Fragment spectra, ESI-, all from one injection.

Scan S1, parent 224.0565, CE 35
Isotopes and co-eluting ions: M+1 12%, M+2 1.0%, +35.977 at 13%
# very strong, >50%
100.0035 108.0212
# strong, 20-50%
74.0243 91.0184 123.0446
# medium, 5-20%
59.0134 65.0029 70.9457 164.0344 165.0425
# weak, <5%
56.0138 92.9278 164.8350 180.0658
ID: Ion formula C10H10NO5-; adduct and structure open. Class: Carboxylic acids and derivatives. Elutes at 371 s.
Peak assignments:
  59.0134 = C2H3O2- loss of C8H7NO3
  65.0029 = C4HO- loss of C6H9NO4
  74.0243 = C2H4NO2- loss of C8H6O3
  100.0035 = C3H2NO3- loss of C7H8O2
  108.0212 = C6H4O2-•
  123.0446 = C7H7O2- loss of C3H3NO3
  164.0344 = C8H6NO3- loss of C2H4O2
  180.0658 = C9H10NO3- loss of CO2

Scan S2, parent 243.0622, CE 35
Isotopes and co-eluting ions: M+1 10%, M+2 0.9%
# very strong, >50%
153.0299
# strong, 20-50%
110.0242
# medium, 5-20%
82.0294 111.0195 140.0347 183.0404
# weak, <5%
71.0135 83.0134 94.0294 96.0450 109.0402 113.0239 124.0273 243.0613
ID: C9H12N2O6, seen as [M-H]-. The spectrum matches Pseudouridine, OCC1OC(c2cnc(O)nc2O)C(O)C1O (MSI level 2). (Nucleosides, nucleotides, and analogues > Nucleoside and nucleotide analogues). Elutes at 379 s.
Peak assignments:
  71.0135 = C3H3O2- loss of C6H8N2O4
  82.0294 = C4H4NO- loss of C5H7NO5
  83.0134 = C4H3O2- loss of C5H8N2O4
  96.0450 = C5H6NO- loss of C4H5NO5
  109.0402 = C5H5N2O- loss of C4H6O5
  110.0242 = C5H4NO2- loss of C4H7NO4
  111.0195 = C4H3N2O2- loss of C5H8O4
  140.0347 = C6H6NO3- loss of C3H5NO3
  153.0299 = C6H5N2O3- loss of C3H6O3
  183.0404 = C7H7N2O4- loss of C2H4O2
  243.0613 = precursor

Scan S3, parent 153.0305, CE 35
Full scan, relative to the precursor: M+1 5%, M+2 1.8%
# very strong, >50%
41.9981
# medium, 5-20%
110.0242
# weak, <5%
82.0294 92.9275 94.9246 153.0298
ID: Ion formula C6H5N2O3-; adduct and structure open. Elutes at 381 s.
Peak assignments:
  41.9981 = CNO- loss of C5H5NO2
  110.0242 = C5H4NO2- loss of HNCO
  153.0298 = precursor

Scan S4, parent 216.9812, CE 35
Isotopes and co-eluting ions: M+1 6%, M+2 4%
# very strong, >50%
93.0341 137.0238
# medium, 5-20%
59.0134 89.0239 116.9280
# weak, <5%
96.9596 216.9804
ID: C7H5O6S-; most likely C7H6O6S as [M-H]-. No structure assigned. Class: Organic sulfuric acids and derivatives. Elutes at 381 s.
Peak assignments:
  93.0341 = C6H5O- loss of CO5S
  96.9596 = HO4S- loss of C7H4O2
  137.0238 = C7H5O3- loss of SO3
  216.9804 = precursor

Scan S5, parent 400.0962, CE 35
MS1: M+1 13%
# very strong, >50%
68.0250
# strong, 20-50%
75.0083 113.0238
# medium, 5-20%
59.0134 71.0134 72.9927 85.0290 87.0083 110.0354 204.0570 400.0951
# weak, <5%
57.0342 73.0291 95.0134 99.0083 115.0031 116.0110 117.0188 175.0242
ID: C16H16F2N3O7-; most likely C16H17F2N3O7 as [M-H]-. No structure assigned. Class: Organooxygen compounds. Elutes at 382 s.
Peak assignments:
  59.0134 = C2H3O2-
  71.0134 = C3H3O2-
  72.9927 = C2HO3-
  75.0083 = C2H3O3-
  85.0290 = C4H5O2-
  87.0083 = C3H3O3-
  95.0134 = C5H3O2-
  99.0083 = C4H3O3-
  110.0354 = C4H4N3O-
  113.0238 = C5H5O3-
  400.0951 = precursor
Structure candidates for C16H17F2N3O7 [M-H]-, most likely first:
  O=C(O)C1OC(OC(Cn2cncn2)c2ccc(F)cc2F)C(O)C(O)C1O (in silico) 22%
  none of these 78%

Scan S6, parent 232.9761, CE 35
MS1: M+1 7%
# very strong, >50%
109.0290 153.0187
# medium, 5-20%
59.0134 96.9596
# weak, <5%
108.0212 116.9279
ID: Ion formula C7H5O7S-; adduct and structure open. Class: Organic sulfuric acids and derivatives. Elutes at 383 s.
Peak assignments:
  96.9596 = HO4S- loss of C7H4O3
  109.0290 = C6H5O2- loss of CO5S
  153.0187 = C7H5O4- loss of SO3

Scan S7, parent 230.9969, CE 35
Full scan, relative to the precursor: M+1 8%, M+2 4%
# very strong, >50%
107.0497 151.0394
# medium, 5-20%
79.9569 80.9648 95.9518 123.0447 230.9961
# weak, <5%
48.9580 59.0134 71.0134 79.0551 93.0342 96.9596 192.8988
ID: C8H7O6S-; most likely C8H8O6S as [M-H]-. No structure assigned. Class: Organic sulfuric acids and derivatives. Elutes at 386 s.
Peak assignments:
  80.9648 = HO3S- loss of C8H6O3
  107.0497 = C7H7O- loss of CO5S
  123.0447 = C7H7O2- loss of CO4S
  151.0394 = C8H7O3- loss of SO3
  230.9961 = precursor
Structure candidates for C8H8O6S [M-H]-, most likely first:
  2-[4-(sulfooxy)phenyl]acetic acid, O=C(O)Cc1ccc(OS(=O)(=O)O)cc1 50%
  none of these 50%

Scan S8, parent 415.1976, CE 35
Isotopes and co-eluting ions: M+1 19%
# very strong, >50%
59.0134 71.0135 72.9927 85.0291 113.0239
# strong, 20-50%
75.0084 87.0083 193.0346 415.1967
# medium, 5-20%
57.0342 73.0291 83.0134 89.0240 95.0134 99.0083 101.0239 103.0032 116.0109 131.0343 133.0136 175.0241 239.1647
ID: C20H31O9-; most likely C20H32O9 as [M-H]-. No structure assigned. Elutes at 387 s.
Peak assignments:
  57.0342 = C3H5O-
  59.0134 = C2H3O2-
  71.0135 = C3H3O2-
  72.9927 = C2HO3-
  73.0291 = C3H5O2-
  75.0084 = C2H3O3-
  83.0134 = C4H3O2-
  85.0291 = C4H5O2-
  87.0083 = C3H3O3-
  89.0240 = C3H5O3-
  95.0134 = C5H3O2-
  99.0083 = C4H3O3-
  101.0239 = C4H5O3-
  103.0032 = C3H3O4-
  113.0239 = C5H5O3-
  131.0343 = C5H7O4-
  133.0136 = C4H5O5-
  175.0241 = C6H7O6-
  193.0346 = C6H9O7-
  239.1647 = C14H23O3- loss of C6H8O6
  415.1967 = precursor

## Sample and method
Organism or sample type: Homo sapiens
Instrument: Thermo Orbitrap Fusion Lumos Tribrid
Preparation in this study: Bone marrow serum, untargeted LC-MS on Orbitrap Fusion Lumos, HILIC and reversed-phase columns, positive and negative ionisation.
Material: bone marrow serum
Treatment: CD19 CAR T cell therapy
Time: day 28 after CAR T infusion
Clinical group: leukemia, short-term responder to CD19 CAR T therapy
Method: HILIC negative
Title: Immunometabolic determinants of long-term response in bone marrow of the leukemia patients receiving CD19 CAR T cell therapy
